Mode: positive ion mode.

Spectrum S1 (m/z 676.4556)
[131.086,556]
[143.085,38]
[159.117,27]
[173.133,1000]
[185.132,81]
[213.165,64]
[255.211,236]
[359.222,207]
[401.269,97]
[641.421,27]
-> C42H62NO6+; most likely C42H58O6 as [M+NH4]+. No structure assigned. Class: Prenol lipids. Retention 7.7 min.

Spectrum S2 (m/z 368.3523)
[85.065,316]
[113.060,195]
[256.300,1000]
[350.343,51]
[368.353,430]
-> The ion is C23H46NO2+. Retention 7.8 min.

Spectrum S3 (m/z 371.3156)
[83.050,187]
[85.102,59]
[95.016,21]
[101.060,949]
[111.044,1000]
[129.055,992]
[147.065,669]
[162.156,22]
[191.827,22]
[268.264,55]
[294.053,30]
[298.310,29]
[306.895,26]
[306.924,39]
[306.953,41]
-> Tentative: Di(2-ethylhexyl) adipate (C22H42O4, [M+H]+), CCCCC(CC)COC(=O)CCCCC(=O)OCC(CC)CCCC, or a close isomer. Retention 7.8 min.

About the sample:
MS platform: Q-Exactive
Run type: pooled QC
Project: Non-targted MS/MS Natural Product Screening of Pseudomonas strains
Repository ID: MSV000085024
